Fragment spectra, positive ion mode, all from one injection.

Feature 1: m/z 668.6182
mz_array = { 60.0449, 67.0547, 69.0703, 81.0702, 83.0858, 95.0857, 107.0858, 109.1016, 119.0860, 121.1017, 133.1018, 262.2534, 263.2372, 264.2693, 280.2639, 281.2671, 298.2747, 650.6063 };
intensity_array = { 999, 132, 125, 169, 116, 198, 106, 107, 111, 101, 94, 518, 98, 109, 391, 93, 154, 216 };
ann = ["C2H6NO+", "C5H7+", "C5H9+", "C6H9+", "C6H11+", "C7H11+", "C8H11+", "C8H13+", "C9H11+", "C9H13+", "C10H13+", "C18H32N+", "C18H31O+", "C18H34N+", "C18H34NO+", "", "C18H36NO2+", ""]
ID: Composition C41H82NO5+; not identified further. (p = 0.92). RT 368 s.

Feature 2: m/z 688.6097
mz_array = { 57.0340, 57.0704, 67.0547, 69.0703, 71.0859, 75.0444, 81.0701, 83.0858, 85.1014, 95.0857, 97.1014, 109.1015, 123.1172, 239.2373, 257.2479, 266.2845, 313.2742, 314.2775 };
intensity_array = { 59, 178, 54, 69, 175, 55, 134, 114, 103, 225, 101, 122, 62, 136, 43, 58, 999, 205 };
ann = ["C3H5O+", "C4H9+", "C5H7+", "C5H9+", "C5H11+", "C3H7O2+", "C6H9+", "C6H11+", "C6H13+", "C7H11+", "C7H13+", "C8H13+", "C9H15+", "C16H31O+", "C16H33O2+", "C18H36N+", "C19H37O3+", ""]
ID: Likely formula C40H78O7 ([M+NH4]+, ion C40H82NO7+). Class: Glycerolipids. (p = 0.91). RT 372 s.
Candidates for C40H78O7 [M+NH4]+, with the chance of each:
CCCCCCCCCCCCCCCCCC(=O)OCC(O)COCC(O)COC(=O)CCCCCCCCCCCCCCC (in silico) 0.06
CCCCCCCCCCCCCCCCCC(=O)OCC(COC(=O)CCCCCCCCCCCCCCC)OCC(O)CO 0.04
CCCCCCCCCCCCCCCCCC(=O)OCC(CO)OC(CO)COC(=O)CCCCCCCCCCCCCCC 0.04
other 0.86

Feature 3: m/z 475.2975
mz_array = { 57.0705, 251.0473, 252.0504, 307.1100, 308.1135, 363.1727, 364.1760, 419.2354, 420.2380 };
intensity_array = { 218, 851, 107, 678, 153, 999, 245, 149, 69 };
ann = ["C4H9+", "C12H12O4P+", "", "C16H20O4P+ loss of C12H24", "", "C20H28O4P+ loss of C8H16", "", "C24H36O4P+ loss of C4H8", ""]
ID: Likely formula C28H43O4P ([M+H]+, ion C28H44O4P+). Class: Organic phosphoric acids and derivatives. (p = 0.90). RT 369 s.
Candidates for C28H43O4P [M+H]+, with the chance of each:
bis(2,4-ditert-butylphenyl) hydrogen phosphate, CC(C)(C)c1ccc(OP(=O)(O)Oc2ccc(C(C)(C)C)cc2C(C)(C)C)c(C(C)(C)C)c1 0.30
bis(2,6-ditert-butylphenyl) hydrogen phosphate, CC(C)(C)c1cccc(C(C)(C)C)c1OP(=O)(O)Oc1c(C(C)(C)C)cccc1C(C)(C)C 0.07
CC(C)(C)CC(C)(C)c1ccc(OP(=O)(O)Oc2ccc(C(C)(C)CC(C)(C)C)cc2)cc1 0.04
bis(3,5-ditert-butylphenyl) hydrogen phosphate, CC(C)(C)c1cc(OP(=O)(O)Oc2cc(C(C)(C)C)cc(C(C)(C)C)c2)cc(C(C)(C)C)c1 0.03
other 0.56

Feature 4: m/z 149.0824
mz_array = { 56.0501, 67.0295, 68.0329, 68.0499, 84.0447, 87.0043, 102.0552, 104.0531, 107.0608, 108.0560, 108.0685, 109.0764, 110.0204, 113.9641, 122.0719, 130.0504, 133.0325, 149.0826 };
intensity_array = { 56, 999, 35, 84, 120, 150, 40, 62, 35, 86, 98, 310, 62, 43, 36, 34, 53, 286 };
ann = ["C3H6N+ loss of C4H3N3", "C3H3N2+ loss of C4H6N2", "", "C4H6N+ loss of C3H3N3", "", "", "", "", "", "C5H6N3+ loss of C2H3N", "", "C6H9N2+ loss of CN2", "", "", "", "", "", "precursor"]
ID: Composition C7H9N4+; not identified further. (p = 0.99). RT 371 s.
Candidates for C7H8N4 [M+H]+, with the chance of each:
(2,6-dimethylpyrimidin-4-yl)cyanamide, Cc1cc(NC#N)nc(C)n1 0.08
Cc1nc(C)nc(CC#N)n1 (in silico) 0.03
other 0.89

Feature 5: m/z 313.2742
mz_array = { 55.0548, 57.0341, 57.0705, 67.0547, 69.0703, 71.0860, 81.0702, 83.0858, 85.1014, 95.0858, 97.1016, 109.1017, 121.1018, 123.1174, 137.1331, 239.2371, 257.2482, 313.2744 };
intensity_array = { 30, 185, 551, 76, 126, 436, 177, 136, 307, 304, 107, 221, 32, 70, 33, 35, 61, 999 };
ann = ["C4H7+", "C3H5O+", "C4H9+", "C5H7+", "C5H9+", "C5H11+", "C6H9+", "C6H11+", "C6H13+", "C7H11+", "C7H13+", "C8H13+", "C9H13+ loss of C10H24O3", "C9H15+ loss of C10H22O3", "C10H17+ loss of C9H20O3", "C16H31O+ loss of C3H6O2", "C16H33O2+ loss of C3H4O", "precursor"]
ID: Composition C19H37O3+; not identified further. Class: Glycerolipids. (p = 1.00). RT 374 s.

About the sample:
Source: Mus musculus
Instrument: Q-Exactive
Preparation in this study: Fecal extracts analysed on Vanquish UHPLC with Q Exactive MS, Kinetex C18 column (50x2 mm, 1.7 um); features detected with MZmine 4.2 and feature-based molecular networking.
Material: feces
Genotype: Apoe knockout
Dataset: ApoEKO IHC mousegut
